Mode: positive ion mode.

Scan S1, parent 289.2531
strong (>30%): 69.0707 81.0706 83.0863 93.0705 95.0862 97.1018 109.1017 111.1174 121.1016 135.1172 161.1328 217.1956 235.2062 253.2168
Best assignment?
The ion is C20H33O+. RT 14.3 min.
Peak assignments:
- 235.2062 C16H27O+
- 217.1956 C16H25+
- 161.1328 C12H17+
- 135.1172 C10H15+
- 121.1016 C9H13+
- 111.1174 C8H15+
- 109.1017 C8H13+
- 97.1018 C7H13+
- 95.0862 C7H11+
- 93.0705 C7H9+
- 83.0863 C6H11+
- 81.0706 C6H9+
- 69.0707 C5H9+

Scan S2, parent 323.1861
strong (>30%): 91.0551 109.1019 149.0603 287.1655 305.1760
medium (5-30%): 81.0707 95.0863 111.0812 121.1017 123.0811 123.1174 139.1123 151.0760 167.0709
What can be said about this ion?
The ion is C18H27O5+. RT 14.3 min.
Peak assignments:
- 305.1760 C18H25O4+
- 287.1655 C18H23O3+
- 167.0709 C9H11O3+
- 151.0760 C9H11O2+
- 149.0603 C9H9O2+
- 139.1123 C9H15O+
- 123.1174 C9H15+
- 123.0811 C8H11O+
- 121.1017 C9H13+
- 111.0812 C7H11O+
- 109.1019 C8H13+
- 95.0863 C7H11+
- 91.0551 C7H7+
- 81.0707 C6H9+

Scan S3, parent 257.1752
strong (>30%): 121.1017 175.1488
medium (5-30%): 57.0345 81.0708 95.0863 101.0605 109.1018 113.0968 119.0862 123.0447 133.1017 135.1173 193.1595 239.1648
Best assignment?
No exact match. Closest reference: Dodecanedioic acid, O=C(O)CCCCCCCCCCC(=O)O ([M+H]+ 231.1591), shifted by +26.0157 (+C2H2). 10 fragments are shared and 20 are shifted. That gives C14H24O4 ([M+H]+). The scaffold is a hypothesis. RT 14.3 min.
Peak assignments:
- 239.1648 C14H23O3+
- 193.1595 C13H21O+
- 175.1488 C13H19+
- 135.1173 C10H15+
- 133.1017 C10H13+
- 121.1017 C9H13+
- 119.0862 C9H11+
- 109.1018 C8H13+
- 101.0605 C5H9O2+
- 95.0863 C7H11+
- 81.0708 C6H9+
- 57.0345 C3H5O+

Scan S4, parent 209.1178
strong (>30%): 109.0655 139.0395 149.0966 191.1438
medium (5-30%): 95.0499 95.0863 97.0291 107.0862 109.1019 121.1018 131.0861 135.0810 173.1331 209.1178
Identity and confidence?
The ion is C12H17O3+. RT 14.3 min.
Peak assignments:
- 209.1178 precursor
- 149.0966 C10H13O+
- 139.0395 C7H7O3+
- 135.0810 C9H11O+
- 131.0861 C10H11+
- 121.1018 C9H13+
- 109.1019 C8H13+
- 109.0655 C7H9O+
- 107.0862 C8H11+
- 97.0291 C5H5O2+
- 95.0863 C7H11+
- 95.0499 C6H7O+

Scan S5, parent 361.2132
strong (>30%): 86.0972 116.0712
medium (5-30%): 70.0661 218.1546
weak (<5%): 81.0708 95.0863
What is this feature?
C20H29N2O4+; most likely C20H28N2O4 as [M+H]+. No structure assigned. RT 14.4 min.
Peak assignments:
- 218.1546 C14H20NO+
- 116.0712 C5H10NO2+
- 86.0972 C5H12N+
- 70.0661 C4H8N+

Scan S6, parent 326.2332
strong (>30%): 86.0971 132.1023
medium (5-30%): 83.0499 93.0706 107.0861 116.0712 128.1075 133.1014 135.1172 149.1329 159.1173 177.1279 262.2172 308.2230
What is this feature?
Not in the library, but it fragments like JA-L-Ile (CCC=CCC1C(=O)CCC1CC(=O)NC(C(=O)O)C(C)CC) offset by +2.0157 = +H2. (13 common, 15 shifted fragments) That gives C18H31NO4 ([M+H]+). The link is tentative. RT 14.4 min.
Peak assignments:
- 308.2230 C18H30NO3+
- 262.2172 C17H28NO+
- 177.1279 C12H17O+
- 149.1329 C11H17+
- 135.1172 C10H15+
- 133.1014 C10H13+
- 132.1023 C6H14NO2+
- 128.1075 C7H14NO+
- 107.0861 C8H11+
- 93.0706 C7H9+
- 86.0971 C5H12N+
- 83.0499 C5H7O+

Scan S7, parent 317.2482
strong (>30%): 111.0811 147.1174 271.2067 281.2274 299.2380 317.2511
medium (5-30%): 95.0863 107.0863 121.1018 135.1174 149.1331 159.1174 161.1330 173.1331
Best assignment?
Formula C21H32O2, ion [M+H]+. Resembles pregnenolone (CC(=O)C1CCC2C3CC=C4CC(O)CCC4(C)C3CCC12C) but not peak for peak; possibly an isomer. RT 14.4 min.
Peak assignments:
- 317.2511 precursor
- 299.2380 C21H31O+
- 281.2274 C21H29+
- 173.1331 C13H17+
- 161.1330 C12H17+
- 159.1174 C12H15+
- 149.1331 C11H17+
- 147.1174 C11H15+
- 135.1174 C10H15+
- 121.1018 C9H13+
- 107.0863 C8H11+
- 95.0863 C7H11+

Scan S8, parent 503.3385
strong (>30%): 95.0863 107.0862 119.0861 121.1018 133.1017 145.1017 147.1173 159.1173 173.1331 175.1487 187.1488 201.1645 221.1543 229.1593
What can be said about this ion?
[M+H]+ of C30H46O6. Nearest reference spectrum ilexgeninA, CC1CCC2(C(=O)O)CCC3(C)C(=CCC4C5(C)CCC(O)C(C)(C(=O)O)C5CCC43C)C2C1(C)O; the fit is partial, so an isomer is as likely. RT 14.4 min.
Peak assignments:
- 221.1543 C14H21O2+
- 201.1645 C15H21+
- 187.1488 C14H19+
- 175.1487 C13H19+
- 173.1331 C13H17+
- 159.1173 C12H15+
- 147.1173 C11H15+
- 145.1017 C11H13+
- 133.1017 C10H13+
- 121.1018 C9H13+
- 119.0861 C9H11+
- 107.0862 C8H11+
- 95.0863 C7H11+

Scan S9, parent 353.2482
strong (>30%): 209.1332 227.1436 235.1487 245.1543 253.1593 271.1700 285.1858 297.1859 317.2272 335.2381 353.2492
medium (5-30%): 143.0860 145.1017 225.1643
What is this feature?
The ion is C24H33O2+. RT 14.4 min.
Peak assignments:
- 353.2492 precursor
- 335.2381 C24H31O+
- 317.2272 C24H29+
- 297.1859 C20H25O2+
- 285.1858 C19H25O2+
- 271.1700 C18H23O2+
- 253.1593 C18H21O+
- 245.1543 C16H21O2+
- 235.1487 C18H19+
- 227.1436 C16H19O+
- 225.1643 C17H21+
- 209.1332 C16H17+
- 145.1017 C11H13+
- 143.0860 C11H11+

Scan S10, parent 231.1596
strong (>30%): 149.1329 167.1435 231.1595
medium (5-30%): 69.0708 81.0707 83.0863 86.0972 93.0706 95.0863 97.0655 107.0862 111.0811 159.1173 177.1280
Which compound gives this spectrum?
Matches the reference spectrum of Dodecanedioic acid. Formula C12H22O4, ion [M+H]+, structure O=C(O)CCCCCCCCCCC(=O)O. Chain isomers are possible. RT 14.4 min.
Peak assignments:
- 231.1595 precursor
- 177.1280 C12H17O+
- 167.1435 C11H19O+
- 159.1173 C12H15+
- 149.1329 C11H17+
- 111.0811 C7H11O+
- 107.0862 C8H11+
- 97.0655 C6H9O+
- 95.0863 C7H11+
- 93.0706 C7H9+
- 83.0863 C6H11+
- 81.0707 C6H9+
- 69.0708 C5H9+

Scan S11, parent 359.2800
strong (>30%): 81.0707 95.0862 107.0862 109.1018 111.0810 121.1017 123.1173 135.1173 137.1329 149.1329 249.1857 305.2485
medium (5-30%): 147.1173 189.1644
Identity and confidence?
C20H39O5+; most likely C20H38O5 as [M+H]+. No structure assigned. RT 14.4 min.
Peak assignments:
- 305.2485 C20H33O2+
- 189.1644 C14H21+
- 149.1329 C11H17+
- 147.1173 C11H15+
- 137.1329 C10H17+
- 135.1173 C10H15+
- 123.1173 C9H15+
- 121.1017 C9H13+
- 111.0810 C7H11O+
- 109.1018 C8H13+
- 107.0862 C8H11+
- 95.0862 C7H11+
- 81.0707 C6H9+

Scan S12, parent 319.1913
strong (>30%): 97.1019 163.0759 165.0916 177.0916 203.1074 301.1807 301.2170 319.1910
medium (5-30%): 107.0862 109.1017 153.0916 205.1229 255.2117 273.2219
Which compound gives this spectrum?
The ion is C19H27O4+. RT 14.4 min.
Peak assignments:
- 319.1910 precursor
- 301.1807 C19H25O3+
- 205.1229 C13H17O2+
- 203.1074 C13H15O2+
- 177.0916 C11H13O2+
- 165.0916 C10H13O2+
- 163.0759 C10H11O2+
- 153.0916 C9H13O2+
- 109.1017 C8H13+
- 107.0862 C8H11+
- 97.1019 C7H13+

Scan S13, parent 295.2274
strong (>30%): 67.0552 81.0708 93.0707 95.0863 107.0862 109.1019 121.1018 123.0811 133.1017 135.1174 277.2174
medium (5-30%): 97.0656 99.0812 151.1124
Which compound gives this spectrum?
The ion is C18H31O3+. RT 14.4 min.
Peak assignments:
- 277.2174 C18H29O2+
- 151.1124 C10H15O+
- 135.1174 C10H15+
- 133.1017 C10H13+
- 123.0811 C8H11O+
- 121.1018 C9H13+
- 109.1019 C8H13+
- 107.0862 C8H11+
- 99.0812 C6H11O+
- 97.0656 C6H9O+
- 95.0863 C7H11+
- 93.0707 C7H9+
- 81.0708 C6H9+
- 67.0552 C5H7+

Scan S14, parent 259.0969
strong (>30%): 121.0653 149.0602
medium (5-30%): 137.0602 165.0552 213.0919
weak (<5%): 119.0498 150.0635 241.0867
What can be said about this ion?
The ion is C15H15O4+. RT 14.4 min.
Peak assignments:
- 213.0919 C14H13O2+
- 165.0552 C9H9O3+
- 149.0602 C9H9O2+
- 137.0602 C8H9O2+
- 121.0653 C8H9O+

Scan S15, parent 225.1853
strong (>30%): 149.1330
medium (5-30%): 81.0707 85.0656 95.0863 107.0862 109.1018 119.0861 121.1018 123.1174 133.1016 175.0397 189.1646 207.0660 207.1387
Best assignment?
The ion is C14H25O2+. RT 14.5 min.
Peak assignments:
- 189.1646 C14H21+
- 149.1330 C11H17+
- 123.1174 C9H15+
- 121.1018 C9H13+
- 119.0861 C9H11+
- 109.1018 C8H13+
- 107.0862 C8H11+
- 95.0863 C7H11+
- 85.0656 C5H9O+
- 81.0707 C6H9+

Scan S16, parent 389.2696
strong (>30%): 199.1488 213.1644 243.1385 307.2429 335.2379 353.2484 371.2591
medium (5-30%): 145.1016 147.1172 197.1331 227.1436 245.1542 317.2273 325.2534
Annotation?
The ion is C24H37O4+. RT 14.5 min.
Peak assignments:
- 371.2591 C24H35O3+
- 353.2484 C24H33O2+
- 335.2379 C24H31O+
- 325.2534 C23H33O+
- 317.2273 C24H29+
- 307.2429 C23H31+
- 245.1542 C16H21O2+
- 243.1385 C16H19O2+
- 227.1436 C16H19O+
- 213.1644 C16H21+
- 199.1488 C15H19+
- 197.1331 C15H17+
- 147.1172 C11H15+
- 145.1016 C11H13+

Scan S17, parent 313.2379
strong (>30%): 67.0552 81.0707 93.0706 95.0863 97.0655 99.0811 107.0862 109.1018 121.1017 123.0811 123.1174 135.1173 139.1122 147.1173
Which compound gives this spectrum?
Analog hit: FA 18:3;O | [M+H]+ | delta +18.0106 | +H2O. 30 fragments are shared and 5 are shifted. Ion formula C18H33O4+. Probably water added: a hydrated form, or a less dehydrated ion of the same compound; the site is not known. The link is tentative. RT 14.5 min.
Peak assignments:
- 147.1173 C11H15+
- 139.1122 C9H15O+
- 135.1173 C10H15+
- 123.1174 C9H15+
- 123.0811 C8H11O+
- 121.1017 C9H13+
- 109.1018 C8H13+
- 107.0862 C8H11+
- 99.0811 C6H11O+
- 97.0655 C6H9O+
- 95.0863 C7H11+
- 93.0706 C7H9+
- 81.0707 C6H9+
- 67.0552 C5H7+

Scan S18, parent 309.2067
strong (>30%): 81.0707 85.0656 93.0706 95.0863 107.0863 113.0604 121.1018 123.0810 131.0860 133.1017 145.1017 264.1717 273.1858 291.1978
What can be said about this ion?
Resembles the [M+H-2H2O]+ spectrum of FA 18:2;O3 (m/z 293.2111); the precursor differs by +O. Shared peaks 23, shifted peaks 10. Ion formula C18H29O4+. Treat the relationship as a lead only. RT 14.5 min.
Peak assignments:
- 291.1978 C18H27O3+
- 273.1858 C18H25O2+
- 145.1017 C11H13+
- 133.1017 C10H13+
- 131.0860 C10H11+
- 123.0810 C8H11O+
- 121.1018 C9H13+
- 113.0604 C6H9O2+
- 107.0863 C8H11+
- 95.0863 C7H11+
- 93.0706 C7H9+
- 85.0656 C5H9O+
- 81.0707 C6H9+

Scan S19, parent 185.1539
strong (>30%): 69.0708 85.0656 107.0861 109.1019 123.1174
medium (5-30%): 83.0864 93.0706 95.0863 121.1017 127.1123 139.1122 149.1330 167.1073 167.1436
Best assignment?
C11H21O2+; most likely C11H20O2 as [M+H]+. No structure assigned. RT 14.5 min.
Peak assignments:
- 167.1436 C11H19O+
- 149.1330 C11H17+
- 139.1122 C9H15O+
- 127.1123 C8H15O+
- 123.1174 C9H15+
- 121.1017 C9H13+
- 109.1019 C8H13+
- 107.0861 C8H11+
- 95.0863 C7H11+
- 93.0706 C7H9+
- 85.0656 C5H9O+
- 83.0864 C6H11+
- 69.0708 C5H9+

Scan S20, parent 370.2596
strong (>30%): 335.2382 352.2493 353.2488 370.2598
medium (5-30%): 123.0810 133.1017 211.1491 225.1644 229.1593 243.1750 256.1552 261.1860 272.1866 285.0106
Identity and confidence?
The ion is C20H36NO5+. RT 14.5 min.
Peak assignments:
- 370.2598 precursor
- 352.2493 C20H34NO4+
- 272.1866 C14H26NO4+
- 261.1860 C17H25O2+
- 256.1552 C13H22NO4+
- 243.1750 C17H23O+
- 225.1644 C17H21+
- 133.1017 C10H13+
- 123.0810 C8H11O+

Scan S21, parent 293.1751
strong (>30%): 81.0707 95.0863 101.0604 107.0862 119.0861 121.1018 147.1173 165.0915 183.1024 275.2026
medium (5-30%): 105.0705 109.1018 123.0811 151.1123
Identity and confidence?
The ion is C17H25O4+. RT 14.5 min.
Peak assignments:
- 183.1024 C10H15O3+
- 165.0915 C10H13O2+
- 151.1123 C10H15O+
- 147.1173 C11H15+
- 123.0811 C8H11O+
- 121.1018 C9H13+
- 119.0861 C9H11+
- 109.1018 C8H13+
- 107.0862 C8H11+
- 105.0705 C8H9+
- 101.0604 C5H9O2+
- 95.0863 C7H11+
- 81.0707 C6H9+

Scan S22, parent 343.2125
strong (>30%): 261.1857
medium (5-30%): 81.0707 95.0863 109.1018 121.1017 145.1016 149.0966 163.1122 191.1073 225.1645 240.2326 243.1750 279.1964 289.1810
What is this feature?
C18H31O6+; most likely C18H30O6 as [M+H]+. No structure assigned. RT 14.5 min.
Peak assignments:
- 289.1810 C18H25O3+
- 279.1964 C17H27O3+
- 261.1857 C17H25O2+
- 243.1750 C17H23O+
- 225.1645 C17H21+
- 163.1122 C11H15O+
- 149.0966 C10H13O+
- 145.1016 C11H13+
- 121.1017 C9H13+
- 109.1018 C8H13+
- 95.0863 C7H11+
- 81.0707 C6H9+

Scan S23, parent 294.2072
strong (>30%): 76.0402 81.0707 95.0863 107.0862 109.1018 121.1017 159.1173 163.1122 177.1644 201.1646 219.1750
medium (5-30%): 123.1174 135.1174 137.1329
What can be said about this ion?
The ion is C17H28NO3+. RT 14.5 min.
Peak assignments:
- 219.1750 C15H23O+
- 201.1646 C15H21+
- 177.1644 C13H21+
- 163.1122 C11H15O+
- 159.1173 C12H15+
- 137.1329 C10H17+
- 135.1174 C10H15+
- 123.1174 C9H15+
- 121.1017 C9H13+
- 109.1018 C8H13+
- 107.0862 C8H11+
- 95.0863 C7H11+
- 81.0707 C6H9+
- 76.0402 C2H6NO2+

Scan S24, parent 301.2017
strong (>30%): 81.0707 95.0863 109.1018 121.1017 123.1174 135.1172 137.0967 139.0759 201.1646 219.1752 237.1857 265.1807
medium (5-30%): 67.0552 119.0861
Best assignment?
C16H29O5+; most likely C16H28O5 as [M+H]+. No structure assigned. RT 14.5 min.
Structure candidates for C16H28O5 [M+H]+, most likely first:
- O=C(O)CCCCCCCC(=O)CCCCCCC(=O)O (in silico) 11%
- not listed 89%
Peak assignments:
- 265.1807 C16H25O3+
- 237.1857 C15H25O2+
- 219.1752 C15H23O+
- 201.1646 C15H21+
- 139.0759 C8H11O2+
- 137.0967 C9H13O+
- 135.1172 C10H15+
- 123.1174 C9H15+
- 121.1017 C9H13+
- 119.0861 C9H11+
- 109.1018 C8H13+
- 95.0863 C7H11+
- 81.0707 C6H9+
- 67.0552 C5H7+

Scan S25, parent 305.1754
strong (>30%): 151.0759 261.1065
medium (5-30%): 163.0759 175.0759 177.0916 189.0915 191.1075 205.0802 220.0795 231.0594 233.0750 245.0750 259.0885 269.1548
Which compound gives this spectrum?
C18H25O4+; most likely C18H24O4 as [M+H]+. No structure assigned. RT 14.5 min.
Structure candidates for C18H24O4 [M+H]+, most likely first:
- CC(=CCCC1(C)CCc2cc(O)c(C)c(C)c2O1)C(=O)O (in silico) 11%
- not listed 89%
Peak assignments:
- 269.1548 C18H21O2+
- 191.1075 C12H15O2+
- 189.0915 C12H13O2+
- 177.0916 C11H13O2+
- 175.0759 C11H11O2+
- 163.0759 C10H11O2+
- 151.0759 C9H11O2+

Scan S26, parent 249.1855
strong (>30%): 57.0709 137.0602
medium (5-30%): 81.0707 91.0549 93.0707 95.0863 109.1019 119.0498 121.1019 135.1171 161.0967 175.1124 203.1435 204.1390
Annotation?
The ion is C16H25O2+. RT 14.5 min.
Peak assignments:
- 203.1435 C14H19O+
- 175.1124 C12H15O+
- 161.0967 C11H13O+
- 137.0602 C8H9O2+
- 135.1171 C10H15+
- 121.1019 C9H13+
- 119.0498 C8H7O+
- 109.1019 C8H13+
- 95.0863 C7H11+
- 93.0707 C7H9+
- 91.0549 C7H7+
- 81.0707 C6H9+
- 57.0709 C4H9+

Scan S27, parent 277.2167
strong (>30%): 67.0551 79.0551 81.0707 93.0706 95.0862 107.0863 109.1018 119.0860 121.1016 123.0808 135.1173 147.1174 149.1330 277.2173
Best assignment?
The ion is C18H29O2+. Class: Fatty Acyls. RT 14.5 min.
Peak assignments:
- 277.2173 precursor
- 149.1330 C11H17+
- 147.1174 C11H15+
- 135.1173 C10H15+
- 123.0808 C8H11O+
- 121.1016 C9H13+
- 119.0860 C9H11+
- 109.1018 C8H13+
- 107.0863 C8H11+
- 95.0862 C7H11+
- 93.0706 C7H9+
- 81.0707 C6H9+
- 79.0551 C6H7+
- 67.0551 C5H7+

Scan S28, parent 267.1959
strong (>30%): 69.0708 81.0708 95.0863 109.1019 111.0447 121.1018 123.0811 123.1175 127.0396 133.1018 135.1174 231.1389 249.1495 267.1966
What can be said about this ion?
The ion is C16H27O3+. RT 14.5 min.
Peak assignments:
- 267.1966 precursor
- 135.1174 C10H15+
- 133.1018 C10H13+
- 127.0396 C6H7O3+
- 123.1175 C9H15+
- 123.0811 C8H11O+
- 121.1018 C9H13+
- 111.0447 C6H7O2+
- 109.1019 C8H13+
- 95.0863 C7H11+
- 81.0708 C6H9+
- 69.0708 C5H9+

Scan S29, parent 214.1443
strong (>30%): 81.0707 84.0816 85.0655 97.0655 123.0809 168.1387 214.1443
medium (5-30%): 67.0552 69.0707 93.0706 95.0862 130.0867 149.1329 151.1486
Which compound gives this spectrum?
C11H20NO3+; most likely C11H19NO3 as [M+H]+. No structure assigned. RT 14.5 min.
Peak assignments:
- 214.1443 precursor
- 168.1387 C10H18NO+
- 130.0867 C6H12NO2+
- 123.0809 C8H11O+
- 97.0655 C6H9O+
- 95.0862 C7H11+
- 93.0706 C7H9+
- 85.0655 C5H9O+
- 84.0816 C5H10N+
- 81.0707 C6H9+
- 69.0707 C5H9+
- 67.0552 C5H7+

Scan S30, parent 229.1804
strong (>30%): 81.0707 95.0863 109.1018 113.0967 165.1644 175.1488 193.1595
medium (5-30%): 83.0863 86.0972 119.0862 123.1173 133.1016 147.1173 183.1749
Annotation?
Formula C13H24O3 ([M+H]+), rings plus double bonds: 2. No structure assigned. RT 14.6 min.
Peak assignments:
- 193.1595 C13H21O+
- 183.1749 C12H23O+
- 175.1488 C13H19+
- 165.1644 C12H21+
- 147.1173 C11H15+
- 133.1016 C10H13+
- 123.1173 C9H15+
- 119.0862 C9H11+
- 113.0967 C7H13O+
- 109.1018 C8H13+
- 95.0863 C7H11+
- 83.0863 C6H11+
- 81.0707 C6H9+

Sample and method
Source: Mus musculus
Mass spectrometer: Q-Exactive
Study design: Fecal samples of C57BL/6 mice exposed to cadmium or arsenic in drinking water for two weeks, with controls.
Time: 2 weeks exposure
Method: nanoLC Q-Exactive positive DDA
Material: feces
Medium: drinking water
Strain: C57BL/6
Dataset: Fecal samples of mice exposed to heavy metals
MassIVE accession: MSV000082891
